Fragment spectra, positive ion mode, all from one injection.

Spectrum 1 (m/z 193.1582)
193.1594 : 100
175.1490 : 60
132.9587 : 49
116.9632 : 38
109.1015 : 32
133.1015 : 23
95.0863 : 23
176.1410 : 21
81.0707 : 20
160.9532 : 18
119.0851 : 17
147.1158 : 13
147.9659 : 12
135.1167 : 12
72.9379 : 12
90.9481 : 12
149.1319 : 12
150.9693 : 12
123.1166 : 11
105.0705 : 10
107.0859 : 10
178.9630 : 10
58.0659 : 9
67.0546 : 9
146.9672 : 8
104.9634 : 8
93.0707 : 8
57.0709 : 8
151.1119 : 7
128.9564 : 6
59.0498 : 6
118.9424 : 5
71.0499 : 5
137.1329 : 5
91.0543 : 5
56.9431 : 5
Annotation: Likely formula C13H20O ([M+H]+, ion C13H21O+). (p = 0.97). Elutes at 881 s. Energy setting: 30.
Assigned peaks: m/z 193.1594 precursor | m/z 175.1490 C13H19+ | m/z 151.1119 C10H15O+ | m/z 137.1329 C10H17+ | m/z 135.1167 C10H15+ | m/z 133.1015 C10H13+ | m/z 123.1166 C9H15+ | m/z 119.0851 C9H11+ | m/z 109.1015 C8H13+ | m/z 107.0859 C8H11+ | m/z 105.0705 C8H9+ | m/z 95.0863 C7H11+ | m/z 93.0707 C7H9+ | m/z 91.0543 C7H7+ | m/z 81.0707 C6H9+ | m/z 71.0499 C4H7O+ | m/z 67.0546 C5H7+ | m/z 59.0498 C3H7O+ | m/z 57.0709 C4H9+

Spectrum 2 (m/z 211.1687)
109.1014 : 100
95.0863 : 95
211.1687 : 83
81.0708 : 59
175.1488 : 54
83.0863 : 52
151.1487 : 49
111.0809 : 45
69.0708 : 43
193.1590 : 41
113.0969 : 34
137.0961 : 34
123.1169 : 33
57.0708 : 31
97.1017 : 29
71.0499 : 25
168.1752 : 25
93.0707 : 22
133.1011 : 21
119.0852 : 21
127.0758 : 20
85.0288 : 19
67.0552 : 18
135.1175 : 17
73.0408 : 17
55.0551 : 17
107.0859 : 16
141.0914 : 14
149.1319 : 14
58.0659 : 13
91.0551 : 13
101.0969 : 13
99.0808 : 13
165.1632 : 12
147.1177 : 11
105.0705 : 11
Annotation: Composition C13H23O2+; not identified further. (p = 0.98). Elutes at 884 s. Energy setting: 30.
Assigned peaks: m/z 211.1687 precursor | m/z 193.1590 C13H21O+ | m/z 175.1488 C13H19+ | m/z 151.1487 C11H19+ | m/z 147.1177 C11H15+ | m/z 141.0914 C8H13O2+ | m/z 137.0961 C9H13O+ | m/z 135.1175 C10H15+ | m/z 133.1011 C10H13+ | m/z 127.0758 C7H11O2+ | m/z 123.1169 C9H15+ | m/z 113.0969 C7H13O+ | m/z 111.0809 C7H11O+ | m/z 109.1014 C8H13+ | m/z 107.0859 C8H11+ | m/z 105.0705 C8H9+ | m/z 101.0969 C6H13O+ | m/z 99.0808 C6H11O+ | m/z 97.1017 C7H13+ | m/z 95.0863 C7H11+ | m/z 93.0707 C7H9+ | m/z 91.0551 C7H7+ | m/z 85.0288 C4H5O2+ | m/z 83.0863 C6H11+ | m/z 81.0708 C6H9+ | m/z 71.0499 C4H7O+ | m/z 69.0708 C5H9+ | m/z 67.0552 C5H7+ | m/z 57.0708 C4H9+ | m/z 55.0551 C4H7+

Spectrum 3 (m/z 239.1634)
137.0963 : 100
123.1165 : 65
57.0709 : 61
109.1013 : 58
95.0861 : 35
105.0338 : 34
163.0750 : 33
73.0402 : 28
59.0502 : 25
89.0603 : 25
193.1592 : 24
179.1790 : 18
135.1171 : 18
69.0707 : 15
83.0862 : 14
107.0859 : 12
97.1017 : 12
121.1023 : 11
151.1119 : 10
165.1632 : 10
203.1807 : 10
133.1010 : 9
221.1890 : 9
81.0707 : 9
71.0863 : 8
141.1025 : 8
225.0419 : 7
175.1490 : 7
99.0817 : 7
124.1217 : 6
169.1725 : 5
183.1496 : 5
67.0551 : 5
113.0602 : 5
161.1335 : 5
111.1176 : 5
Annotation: Likely formula C14H22O3 ([M+H]+, ion C14H23O3+). (p = 0.91). Elutes at 885 s. Energy setting: 30.
Assigned peaks: m/z 193.1592 C13H21O+ | m/z 175.1490 C13H19+ | m/z 161.1335 C12H17+ | m/z 151.1119 C10H15O+ | m/z 137.0963 C9H13O+ | m/z 135.1171 C10H15+ | m/z 133.1010 C10H13+ | m/z 123.1165 C9H15+ | m/z 121.1023 C9H13+ | m/z 113.0602 C6H9O2+ | m/z 111.1176 C8H15+ | m/z 109.1013 C8H13+ | m/z 107.0859 C8H11+ | m/z 105.0338 C7H5O+ | m/z 99.0817 C6H11O+ | m/z 97.1017 C7H13+ | m/z 95.0861 C7H11+ | m/z 83.0862 C6H11+ | m/z 81.0707 C6H9+ | m/z 71.0863 C5H11+ | m/z 69.0707 C5H9+ | m/z 67.0551 C5H7+ | m/z 59.0502 C3H7O+ | m/z 57.0709 C4H9+

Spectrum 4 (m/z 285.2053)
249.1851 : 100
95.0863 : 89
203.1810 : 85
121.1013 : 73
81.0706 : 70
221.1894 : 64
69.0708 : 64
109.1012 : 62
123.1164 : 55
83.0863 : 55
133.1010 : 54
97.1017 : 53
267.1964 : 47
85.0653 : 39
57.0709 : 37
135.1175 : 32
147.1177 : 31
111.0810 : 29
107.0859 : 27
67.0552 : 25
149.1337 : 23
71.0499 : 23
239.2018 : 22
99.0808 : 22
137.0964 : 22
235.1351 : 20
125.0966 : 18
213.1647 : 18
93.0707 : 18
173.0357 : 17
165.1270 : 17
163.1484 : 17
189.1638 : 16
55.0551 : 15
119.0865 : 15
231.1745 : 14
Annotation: Composition C16H29O4+; not identified further. (p = 1.00). Elutes at 886 s. Energy setting: 30.
Assigned peaks: m/z 267.1964 C16H27O3+ | m/z 249.1851 C16H25O2+ | m/z 239.2018 C15H27O2+ | m/z 231.1745 C16H23O+ | m/z 213.1647 C16H21+ | m/z 203.1810 C15H23+ | m/z 189.1638 C14H21+ | m/z 163.1484 C12H19+ | m/z 149.1337 C11H17+ | m/z 147.1177 C11H15+ | m/z 137.0964 C9H13O+ | m/z 135.1175 C10H15+ | m/z 133.1010 C10H13+ | m/z 125.0966 C8H13O+ | m/z 123.1164 C9H15+ | m/z 121.1013 C9H13+ | m/z 119.0865 C9H11+ | m/z 111.0810 C7H11O+ | m/z 109.1012 C8H13+ | m/z 107.0859 C8H11+ | m/z 99.0808 C6H11O+ | m/z 97.1017 C7H13+ | m/z 95.0863 C7H11+ | m/z 93.0707 C7H9+ | m/z 85.0653 C5H9O+ | m/z 83.0863 C6H11+ | m/z 81.0706 C6H9+ | m/z 71.0499 C4H7O+ | m/z 69.0708 C5H9+ | m/z 67.0552 C5H7+ | m/z 57.0709 C4H9+ | m/z 55.0551 C4H7+

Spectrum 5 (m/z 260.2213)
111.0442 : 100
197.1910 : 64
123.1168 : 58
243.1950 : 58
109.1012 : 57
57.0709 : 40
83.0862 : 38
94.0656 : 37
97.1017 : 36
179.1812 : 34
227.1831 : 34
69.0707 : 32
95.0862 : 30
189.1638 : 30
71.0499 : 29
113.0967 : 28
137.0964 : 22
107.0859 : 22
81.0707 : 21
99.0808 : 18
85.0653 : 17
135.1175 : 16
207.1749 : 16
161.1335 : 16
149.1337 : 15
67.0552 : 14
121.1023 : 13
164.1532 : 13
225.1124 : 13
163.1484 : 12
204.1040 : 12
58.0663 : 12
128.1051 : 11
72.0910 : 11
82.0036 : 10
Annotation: Composition C14H30NO3+; not identified further. (p = 1.00). Elutes at 887 s. Energy setting: 30.
Assigned peaks: m/z 207.1749 C14H23O+ | m/z 197.1910 C13H25O+ | m/z 189.1638 C14H21+ | m/z 163.1484 C12H19+ | m/z 161.1335 C12H17+ | m/z 149.1337 C11H17+ | m/z 137.0964 C9H13O+ | m/z 135.1175 C10H15+ | m/z 123.1168 C9H15+ | m/z 121.1023 C9H13+ | m/z 113.0967 C7H13O+ | m/z 111.0442 C6H7O2+ | m/z 109.1012 C8H13+ | m/z 107.0859 C8H11+ | m/z 99.0808 C6H11O+ | m/z 97.1017 C7H13+ | m/z 95.0862 C7H11+ | m/z 85.0653 C5H9O+ | m/z 83.0862 C6H11+ | m/z 81.0707 C6H9+ | m/z 71.0499 C4H7O+ | m/z 69.0707 C5H9+ | m/z 67.0552 C5H7+ | m/z 57.0709 C4H9+

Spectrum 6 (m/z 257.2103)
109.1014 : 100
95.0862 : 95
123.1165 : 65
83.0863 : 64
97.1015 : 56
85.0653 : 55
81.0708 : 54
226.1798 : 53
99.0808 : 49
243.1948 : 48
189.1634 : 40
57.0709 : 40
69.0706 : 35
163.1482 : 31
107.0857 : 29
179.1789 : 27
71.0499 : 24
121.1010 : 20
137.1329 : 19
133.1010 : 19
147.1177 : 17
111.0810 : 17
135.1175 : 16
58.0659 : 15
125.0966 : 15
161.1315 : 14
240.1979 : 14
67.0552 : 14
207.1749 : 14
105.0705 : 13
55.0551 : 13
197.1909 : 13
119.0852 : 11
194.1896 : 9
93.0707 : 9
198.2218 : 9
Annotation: Likely formula C15H28O3 ([M+H]+, ion C15H29O3+). (p = 0.96). Elutes at 887 s. Energy setting: 30.
Candidates for C15H28O3 [M+H]+, with the chance of each: methyl 12-oxotetradecanoate, CCC(=O)CCCCCCCCCCC(=O)OC, p=15% | not listed, p=85%
Assigned peaks: m/z 207.1749 C14H23O+ | m/z 197.1909 C13H25O+ | m/z 163.1482 C12H19+ | m/z 137.1329 C10H17+ | m/z 135.1175 C10H15+ | m/z 133.1010 C10H13+ | m/z 125.0966 C8H13O+ | m/z 123.1165 C9H15+ | m/z 121.1010 C9H13+ | m/z 119.0852 C9H11+ | m/z 111.0810 C7H11O+ | m/z 109.1014 C8H13+ | m/z 107.0857 C8H11+ | m/z 105.0705 C8H9+ | m/z 99.0808 C6H11O+ | m/z 97.1015 C7H13+ | m/z 95.0862 C7H11+ | m/z 93.0707 C7H9+ | m/z 85.0653 C5H9O+ | m/z 83.0863 C6H11+ | m/z 81.0708 C6H9+ | m/z 71.0499 C4H7O+ | m/z 69.0706 C5H9+ | m/z 67.0552 C5H7+ | m/z 57.0709 C4H9+ | m/z 55.0551 C4H7+

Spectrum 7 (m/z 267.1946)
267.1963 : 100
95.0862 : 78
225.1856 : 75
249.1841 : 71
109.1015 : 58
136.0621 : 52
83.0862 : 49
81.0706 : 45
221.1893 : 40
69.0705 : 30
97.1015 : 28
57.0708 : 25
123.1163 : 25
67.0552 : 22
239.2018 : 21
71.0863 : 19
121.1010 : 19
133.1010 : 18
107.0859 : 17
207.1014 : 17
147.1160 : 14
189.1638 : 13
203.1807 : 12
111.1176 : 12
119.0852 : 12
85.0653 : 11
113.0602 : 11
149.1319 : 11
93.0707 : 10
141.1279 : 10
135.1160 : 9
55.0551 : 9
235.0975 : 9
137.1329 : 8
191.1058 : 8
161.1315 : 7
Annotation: Composition C16H27O3+; not identified further. (p = 1.00) Possibly an in-source product of scan 4. Elutes at 888 s. Energy setting: 30.
Assigned peaks: m/z 267.1963 precursor | m/z 239.2018 C15H27O2+ | m/z 225.1856 C14H25O2+ | m/z 203.1807 C15H23+ | m/z 189.1638 C14H21+ | m/z 141.1279 C9H17O+ | m/z 137.1329 C10H17+ | m/z 133.1010 C10H13+ | m/z 123.1163 C9H15+ | m/z 121.1010 C9H13+ | m/z 119.0852 C9H11+ | m/z 113.0602 C6H9O2+ | m/z 111.1176 C8H15+ | m/z 109.1015 C8H13+ | m/z 107.0859 C8H11+ | m/z 97.1015 C7H13+ | m/z 95.0862 C7H11+ | m/z 93.0707 C7H9+ | m/z 85.0653 C5H9O+ | m/z 83.0862 C6H11+ | m/z 81.0706 C6H9+ | m/z 71.0863 C5H11+ | m/z 69.0705 C5H9+ | m/z 67.0552 C5H7+ | m/z 57.0708 C4H9+ | m/z 55.0551 C4H7+

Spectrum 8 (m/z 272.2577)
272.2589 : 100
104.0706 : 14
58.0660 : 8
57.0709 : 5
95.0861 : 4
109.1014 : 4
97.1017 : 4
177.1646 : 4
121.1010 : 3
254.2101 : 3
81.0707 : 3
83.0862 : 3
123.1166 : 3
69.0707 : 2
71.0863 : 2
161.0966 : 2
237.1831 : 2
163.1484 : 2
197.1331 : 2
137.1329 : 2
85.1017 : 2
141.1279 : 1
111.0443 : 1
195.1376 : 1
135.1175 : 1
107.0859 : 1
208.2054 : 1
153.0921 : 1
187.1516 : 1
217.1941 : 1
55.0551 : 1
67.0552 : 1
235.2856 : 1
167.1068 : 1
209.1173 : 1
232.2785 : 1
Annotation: Composition C16H34NO2+; not identified further. (p = 1.00). Elutes at 891 s. Energy setting: 30.
Assigned peaks: m/z 272.2589 precursor | m/z 177.1646 C13H21+ | m/z 141.1279 C9H17O+ | m/z 137.1329 C10H17+ | m/z 135.1175 C10H15+ | m/z 123.1166 C9H15+ | m/z 121.1010 C9H13+ | m/z 109.1014 C8H13+ | m/z 107.0859 C8H11+ | m/z 97.1017 C7H13+ | m/z 95.0861 C7H11+ | m/z 85.1017 C6H13+ | m/z 83.0862 C6H11+ | m/z 81.0707 C6H9+ | m/z 71.0863 C5H11+ | m/z 69.0707 C5H9+ | m/z 67.0552 C5H7+ | m/z 57.0709 C4H9+ | m/z 55.0551 C4H7+

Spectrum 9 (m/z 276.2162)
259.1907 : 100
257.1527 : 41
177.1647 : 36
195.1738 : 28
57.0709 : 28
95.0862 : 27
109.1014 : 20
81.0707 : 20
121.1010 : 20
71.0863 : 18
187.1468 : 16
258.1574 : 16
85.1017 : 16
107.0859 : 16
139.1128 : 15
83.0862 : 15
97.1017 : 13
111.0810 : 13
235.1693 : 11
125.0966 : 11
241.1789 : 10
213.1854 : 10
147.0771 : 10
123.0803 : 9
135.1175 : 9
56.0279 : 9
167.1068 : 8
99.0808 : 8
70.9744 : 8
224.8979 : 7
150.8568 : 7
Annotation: Likely formula C14H26O4 ([M+NH4]+, ion C14H30NO4+). (p = 0.97). Elutes at 892 s. Energy setting: 30.
Candidates for C14H26O4 [M+NH4]+, with the chance of each: Tetradecanedioic acid, O=C(O)CCCCCCCCCCCCC(=O)O, p=28% | not listed, p=72%
Assigned peaks: m/z 259.1907 C14H27O4+ | m/z 213.1854 C13H25O2+ | m/z 177.1647 C13H21+ | m/z 139.1128 C9H15O+ | m/z 135.1175 C10H15+ | m/z 125.0966 C8H13O+ | m/z 123.0803 C8H11O+ | m/z 121.1010 C9H13+ | m/z 111.0810 C7H11O+ | m/z 109.1014 C8H13+ | m/z 107.0859 C8H11+ | m/z 99.0808 C6H11O+ | m/z 97.1017 C7H13+ | m/z 95.0862 C7H11+ | m/z 85.1017 C6H13+ | m/z 83.0862 C6H11+ | m/z 81.0707 C6H9+ | m/z 71.0863 C5H11+ | m/z 57.0709 C4H9+

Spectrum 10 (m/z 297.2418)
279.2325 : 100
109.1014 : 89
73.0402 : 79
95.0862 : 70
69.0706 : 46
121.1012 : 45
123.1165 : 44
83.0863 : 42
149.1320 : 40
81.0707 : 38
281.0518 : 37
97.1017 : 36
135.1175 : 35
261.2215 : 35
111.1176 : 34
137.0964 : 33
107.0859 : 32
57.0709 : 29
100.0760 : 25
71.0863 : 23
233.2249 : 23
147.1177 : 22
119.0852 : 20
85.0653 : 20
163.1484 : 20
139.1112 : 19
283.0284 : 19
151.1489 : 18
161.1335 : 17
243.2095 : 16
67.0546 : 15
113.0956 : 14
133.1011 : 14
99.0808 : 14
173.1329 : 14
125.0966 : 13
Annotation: Composition C18H33O3+; not identified further. (p = 1.00). Elutes at 892 s. Energy setting: 30.
Assigned peaks: m/z 279.2325 C18H31O2+ | m/z 261.2215 C18H29O+ | m/z 163.1484 C12H19+ | m/z 161.1335 C12H17+ | m/z 151.1489 C11H19+ | m/z 149.1320 C11H17+ | m/z 147.1177 C11H15+ | m/z 139.1112 C9H15O+ | m/z 137.0964 C9H13O+ | m/z 135.1175 C10H15+ | m/z 133.1011 C10H13+ | m/z 125.0966 C8H13O+ | m/z 123.1165 C9H15+ | m/z 121.1012 C9H13+ | m/z 119.0852 C9H11+ | m/z 113.0956 C7H13O+ | m/z 111.1176 C8H15+ | m/z 109.1014 C8H13+ | m/z 107.0859 C8H11+ | m/z 99.0808 C6H11O+ | m/z 97.1017 C7H13+ | m/z 95.0862 C7H11+ | m/z 85.0653 C5H9O+ | m/z 83.0863 C6H11+ | m/z 81.0707 C6H9+ | m/z 71.0863 C5H11+ | m/z 69.0706 C5H9+ | m/z 67.0546 C5H7+ | m/z 57.0709 C4H9+

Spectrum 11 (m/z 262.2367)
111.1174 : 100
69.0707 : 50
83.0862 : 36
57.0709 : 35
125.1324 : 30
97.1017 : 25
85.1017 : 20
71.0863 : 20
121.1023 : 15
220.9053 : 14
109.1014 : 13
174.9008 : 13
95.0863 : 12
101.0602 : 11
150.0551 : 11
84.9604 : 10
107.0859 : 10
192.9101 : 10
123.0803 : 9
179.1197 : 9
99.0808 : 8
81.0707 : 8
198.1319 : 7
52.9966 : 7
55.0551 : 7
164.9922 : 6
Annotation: Likely formula C14H28O3 ([M+NH4]+, ion C14H32NO3+). (p = 0.97). Elutes at 892 s. Energy setting: 30.
Assigned peaks: m/z 125.1324 C9H17+ | m/z 123.0803 C8H11O+ | m/z 121.1023 C9H13+ | m/z 111.1174 C8H15+ | m/z 109.1014 C8H13+ | m/z 107.0859 C8H11+ | m/z 101.0602 C5H9O2+ | m/z 99.0808 C6H11O+ | m/z 97.1017 C7H13+ | m/z 95.0863 C7H11+ | m/z 85.1017 C6H13+ | m/z 83.0862 C6H11+ | m/z 81.0707 C6H9+ | m/z 71.0863 C5H11+ | m/z 69.0707 C5H9+ | m/z 57.0709 C4H9+ | m/z 55.0551 C4H7+

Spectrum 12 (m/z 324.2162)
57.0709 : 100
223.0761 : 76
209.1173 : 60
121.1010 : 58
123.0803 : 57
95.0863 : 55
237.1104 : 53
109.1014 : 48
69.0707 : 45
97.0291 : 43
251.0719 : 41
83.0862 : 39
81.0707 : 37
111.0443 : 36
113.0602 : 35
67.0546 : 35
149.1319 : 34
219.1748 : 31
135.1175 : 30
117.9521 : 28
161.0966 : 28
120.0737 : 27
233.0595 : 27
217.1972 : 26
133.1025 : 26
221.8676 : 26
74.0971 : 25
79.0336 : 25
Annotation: Composition C18H30NO4+; not identified further. (p = 0.97). Elutes at 893 s. Energy setting: 30.
Assigned peaks: m/z 219.1748 C15H23O+ | m/z 209.1173 C12H17O3+ | m/z 161.0966 C11H13O+ | m/z 135.1175 C10H15+ | m/z 133.1025 C10H13+ | m/z 123.0803 C8H11O+ | m/z 121.1010 C9H13+ | m/z 113.0602 C6H9O2+ | m/z 111.0443 C6H7O2+ | m/z 109.1014 C8H13+ | m/z 97.0291 C5H5O2+ | m/z 95.0863 C7H11+ | m/z 83.0862 C6H11+ | m/z 81.0707 C6H9+ | m/z 69.0707 C5H9+ | m/z 67.0546 C5H7+ | m/z 57.0709 C4H9+

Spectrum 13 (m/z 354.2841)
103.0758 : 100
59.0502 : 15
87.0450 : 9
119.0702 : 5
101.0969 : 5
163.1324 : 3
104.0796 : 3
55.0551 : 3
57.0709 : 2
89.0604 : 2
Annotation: Likely formula C17H36O6 ([M+NH4]+, ion C17H40NO6+). (p = 0.95). Elutes at 896 s. Energy setting: 30.
Candidates for C17H36O6 [M+NH4]+, with the chance of each: CCCCOCCOCCOCOCCOCCOCCCC, p=42% | not listed, p=58%
Assigned peaks: m/z 119.0702 C5H11O3+ | m/z 103.0758 C5H11O2+ | m/z 101.0969 C6H13O+ | m/z 87.0450 C4H7O2+ | m/z 59.0502 C3H7O+

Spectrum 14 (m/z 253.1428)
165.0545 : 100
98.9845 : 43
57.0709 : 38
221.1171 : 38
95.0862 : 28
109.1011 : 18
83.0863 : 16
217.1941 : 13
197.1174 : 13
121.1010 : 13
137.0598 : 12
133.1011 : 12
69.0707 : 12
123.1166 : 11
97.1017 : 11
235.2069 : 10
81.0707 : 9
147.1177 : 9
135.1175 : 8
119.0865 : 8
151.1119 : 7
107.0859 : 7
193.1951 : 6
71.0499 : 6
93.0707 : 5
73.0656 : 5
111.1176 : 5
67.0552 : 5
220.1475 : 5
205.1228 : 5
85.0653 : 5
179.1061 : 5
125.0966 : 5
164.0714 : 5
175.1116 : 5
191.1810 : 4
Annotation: Likely formula C14H20O4 ([M+H]+, ion C14H21O4+). (p = 0.94). Elutes at 896 s. Energy setting: 30.
Assigned peaks: m/z 221.1171 C13H17O3+ | m/z 205.1228 C13H17O2+ | m/z 197.1174 C11H17O3+ | m/z 175.1116 C12H15O+ | m/z 165.0545 C9H9O3+ | m/z 151.1119 C10H15O+ | m/z 147.1177 C11H15+ | m/z 137.0598 C8H9O2+ | m/z 135.1175 C10H15+ | m/z 133.1011 C10H13+ | m/z 125.0966 C8H13O+ | m/z 123.1166 C9H15+ | m/z 121.1010 C9H13+ | m/z 119.0865 C9H11+ | m/z 111.1176 C8H15+ | m/z 109.1011 C8H13+ | m/z 107.0859 C8H11+ | m/z 97.1017 C7H13+ | m/z 95.0862 C7H11+ | m/z 93.0707 C7H9+ | m/z 85.0653 C5H9O+ | m/z 83.0863 C6H11+ | m/z 81.0707 C6H9+ | m/z 73.0656 C4H9O+ | m/z 71.0499 C4H7O+ | m/z 69.0707 C5H9+ | m/z 67.0552 C5H7+ | m/z 57.0709 C4H9+

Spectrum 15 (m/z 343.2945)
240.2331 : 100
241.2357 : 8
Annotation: Composition C19H39N2O3+; not identified further. Likely class: Carboxylic acids and derivatives. (p = 1.00). Elutes at 897 s. Energy setting: 30.
Assigned peaks: m/z 240.2331 C15H30NO+

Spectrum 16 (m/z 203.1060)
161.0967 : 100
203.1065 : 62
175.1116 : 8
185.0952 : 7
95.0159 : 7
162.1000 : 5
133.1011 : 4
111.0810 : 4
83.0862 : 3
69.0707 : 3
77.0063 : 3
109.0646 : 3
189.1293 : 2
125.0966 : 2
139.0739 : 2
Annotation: Composition C13H15O2+; not identified further. (p = 0.98). Elutes at 898 s. Energy setting: 30.
Assigned peaks: m/z 203.1065 precursor | m/z 175.1116 C12H15O+ | m/z 161.0967 C11H13O+

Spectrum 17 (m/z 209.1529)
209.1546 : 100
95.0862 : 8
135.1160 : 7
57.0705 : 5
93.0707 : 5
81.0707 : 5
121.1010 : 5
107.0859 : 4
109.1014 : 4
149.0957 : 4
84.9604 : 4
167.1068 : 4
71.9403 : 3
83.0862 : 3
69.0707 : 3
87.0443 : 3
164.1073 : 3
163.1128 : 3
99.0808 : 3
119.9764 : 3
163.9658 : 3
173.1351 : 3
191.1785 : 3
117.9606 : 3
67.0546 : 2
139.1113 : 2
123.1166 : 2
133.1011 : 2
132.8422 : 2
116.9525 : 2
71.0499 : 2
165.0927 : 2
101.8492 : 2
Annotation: Composition C13H21O2+; not identified further. (p = 1.00). Elutes at 899 s. Energy setting: 30.
Candidates for C13H20O2 [M+H]+, with the chance of each: CC(=O)C=CC12OC1(C)CCCC2(C)C, p=25% | Carvyl propionate, C=C(C)C1CC=C(C)C(OC(=O)CC)C1, p=8% | 1-(4,4,7a-trimethyl-2,5-dihydro-1-benzofuran-2-yl)ethanol, CC(O)C1C=C2C(C)(C)CC=CC2(C)O1, p=8% | C=C(C)C1CC=C(C)C(CC(=O)OC)C1, p=3% | not listed, p=56%
Assigned peaks: m/z 209.1546 precursor | m/z 167.1068 C10H15O2+ | m/z 163.1128 C11H15O+ | m/z 149.0957 C10H13O+ | m/z 139.1113 C9H15O+ | m/z 133.1011 C10H13+ | m/z 123.1166 C9H15+ | m/z 121.1010 C9H13+ | m/z 109.1014 C8H13+ | m/z 107.0859 C8H11+ | m/z 99.0808 C6H11O+ | m/z 95.0862 C7H11+ | m/z 93.0707 C7H9+ | m/z 87.0443 C4H7O2+ | m/z 83.0862 C6H11+ | m/z 81.0707 C6H9+ | m/z 71.0499 C4H7O+ | m/z 69.0707 C5H9+ | m/z 67.0546 C5H7+ | m/z 57.0705 C4H9+

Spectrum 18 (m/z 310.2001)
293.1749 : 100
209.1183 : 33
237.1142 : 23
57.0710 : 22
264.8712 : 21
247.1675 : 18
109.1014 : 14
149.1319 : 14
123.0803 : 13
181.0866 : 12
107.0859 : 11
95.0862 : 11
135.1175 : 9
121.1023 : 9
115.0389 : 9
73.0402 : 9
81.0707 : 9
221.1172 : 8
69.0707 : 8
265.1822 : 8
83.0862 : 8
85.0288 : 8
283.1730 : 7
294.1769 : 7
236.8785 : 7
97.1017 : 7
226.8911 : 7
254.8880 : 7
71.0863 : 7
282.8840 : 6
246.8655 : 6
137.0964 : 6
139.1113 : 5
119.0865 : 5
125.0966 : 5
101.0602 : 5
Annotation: Likely formula C17H24O4 ([M+NH4]+, ion C17H28NO4+). (p = 0.95). Elutes at 901 s. Energy setting: 30.
Assigned peaks: m/z 293.1749 C17H25O4+ | m/z 221.1172 C13H17O3+ | m/z 209.1183 C12H17O3+ | m/z 181.0866 C10H13O3+ | m/z 139.1113 C9H15O+ | m/z 137.0964 C9H13O+ | m/z 135.1175 C10H15+ | m/z 125.0966 C8H13O+ | m/z 123.0803 C8H11O+ | m/z 121.1023 C9H13+ | m/z 119.0865 C9H11+ | m/z 115.0389 C5H7O3+ | m/z 109.1014 C8H13+ | m/z 107.0859 C8H11+ | m/z 101.0602 C5H9O2+ | m/z 97.1017 C7H13+ | m/z 95.0862 C7H11+ | m/z 85.0288 C4H5O2+ | m/z 83.0862 C6H11+ | m/z 81.0707 C6H9+ | m/z 71.0863 C5H11+ | m/z 69.0707 C5H9+ | m/z 57.0710 C4H9+

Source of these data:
Source: Homo sapiens
Mass spectrometer: Agilent 6545 QTOF
Material: breast cancer cells
Strain: MDA-MB-231
Genotype: control (empty vector)
Extract: 80% methanol
This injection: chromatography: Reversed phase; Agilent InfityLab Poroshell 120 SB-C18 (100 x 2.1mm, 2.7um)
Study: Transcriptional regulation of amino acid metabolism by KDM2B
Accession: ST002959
